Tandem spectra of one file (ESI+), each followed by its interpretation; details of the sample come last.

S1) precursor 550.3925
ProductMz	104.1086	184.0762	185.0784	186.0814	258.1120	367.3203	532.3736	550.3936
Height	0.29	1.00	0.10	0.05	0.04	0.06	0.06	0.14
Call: Fragment formulas: 258.1120 C8H21NO6P+, 184.0762 C5H15NO4P+, 104.1086 C5H14NO+. Lipid LPC 20:1 (C28H56NO7P, [M+H]+); chains and positions are not fixed. (p = 0.95). Observed at 419 s.

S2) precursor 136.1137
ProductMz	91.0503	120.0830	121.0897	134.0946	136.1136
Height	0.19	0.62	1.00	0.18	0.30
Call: The ion is C9H14N+. (p = 1.00). Observed at 481 s.

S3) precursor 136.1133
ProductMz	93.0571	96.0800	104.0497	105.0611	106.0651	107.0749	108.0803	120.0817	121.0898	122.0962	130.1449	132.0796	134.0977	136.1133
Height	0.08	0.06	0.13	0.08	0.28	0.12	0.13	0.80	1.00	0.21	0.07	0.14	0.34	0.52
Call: The ion is C9H14N+. Class: Pyridines and derivatives. (p = 1.00). Observed at 552 s.

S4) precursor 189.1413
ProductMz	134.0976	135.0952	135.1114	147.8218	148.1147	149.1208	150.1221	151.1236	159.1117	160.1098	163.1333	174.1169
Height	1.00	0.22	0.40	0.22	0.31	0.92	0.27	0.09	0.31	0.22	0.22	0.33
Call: The ion is C12H17N2+. (p = 0.98). Observed at 579 s.

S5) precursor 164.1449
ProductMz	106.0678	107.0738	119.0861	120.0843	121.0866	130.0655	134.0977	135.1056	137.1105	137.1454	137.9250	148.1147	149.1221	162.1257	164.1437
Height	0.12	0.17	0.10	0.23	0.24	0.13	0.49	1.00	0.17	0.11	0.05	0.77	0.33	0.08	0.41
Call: Fragments: 134.0977 C9H12N+, 119.0861 C9H11+. Likely formula C11H17N ([M+H]+, ion C11H18N+). (p = 0.95). Observed at 587 s.

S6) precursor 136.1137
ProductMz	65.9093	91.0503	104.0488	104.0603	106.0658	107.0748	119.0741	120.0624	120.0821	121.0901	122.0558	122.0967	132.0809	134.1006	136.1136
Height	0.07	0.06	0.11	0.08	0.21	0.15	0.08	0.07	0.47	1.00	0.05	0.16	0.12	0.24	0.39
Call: Peaks explained: 122.0967 C8H12N+, 120.0821 C8H10N+, 106.0658 C7H8N+. The ion is C9H14N+. Class: Pyridines and derivatives. (p = 1.00). Observed at 618 s.

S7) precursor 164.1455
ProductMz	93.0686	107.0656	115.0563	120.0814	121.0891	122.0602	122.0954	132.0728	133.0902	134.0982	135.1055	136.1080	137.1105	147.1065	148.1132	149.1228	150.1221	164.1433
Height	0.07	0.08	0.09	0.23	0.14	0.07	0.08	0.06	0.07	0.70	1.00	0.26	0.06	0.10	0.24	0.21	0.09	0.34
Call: Main product ions: 148.1132 C10H14N+, 134.0982 C9H12N+, 120.0814 C8H10N+. Likely formula C11H17N ([M+H]+, ion C11H18N+). Class: Pyridines and derivatives. (p = 0.97). Observed at 651 s.

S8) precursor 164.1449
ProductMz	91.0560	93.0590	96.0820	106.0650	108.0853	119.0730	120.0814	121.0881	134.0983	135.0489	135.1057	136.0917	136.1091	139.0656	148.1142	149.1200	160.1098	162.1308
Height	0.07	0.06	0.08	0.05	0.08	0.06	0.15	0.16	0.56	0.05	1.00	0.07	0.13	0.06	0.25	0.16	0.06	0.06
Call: Peaks explained: 148.1142 C10H14N+, 134.0983 C9H12N+, 120.0814 C8H10N+, 96.0820 C6H10N+. Likely formula C11H17N ([M+H]+, ion C11H18N+). Class: Pyridines and derivatives. (p = 0.96). Observed at 686 s.

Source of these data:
Organism: Homo sapiens
Mass spectrometer: maXis
Preparation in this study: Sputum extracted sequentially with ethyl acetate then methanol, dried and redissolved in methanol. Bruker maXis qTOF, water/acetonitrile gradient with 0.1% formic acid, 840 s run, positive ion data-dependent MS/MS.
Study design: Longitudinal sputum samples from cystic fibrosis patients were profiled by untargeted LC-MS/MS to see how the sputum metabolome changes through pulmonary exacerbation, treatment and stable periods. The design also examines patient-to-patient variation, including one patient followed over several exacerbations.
Run details: material: sputum; clinical group: cystic fibrosis; method: Bruker maXis qTOF, positive mode, LC-MS/MS; extract: ethyl acetate then methanol
Title: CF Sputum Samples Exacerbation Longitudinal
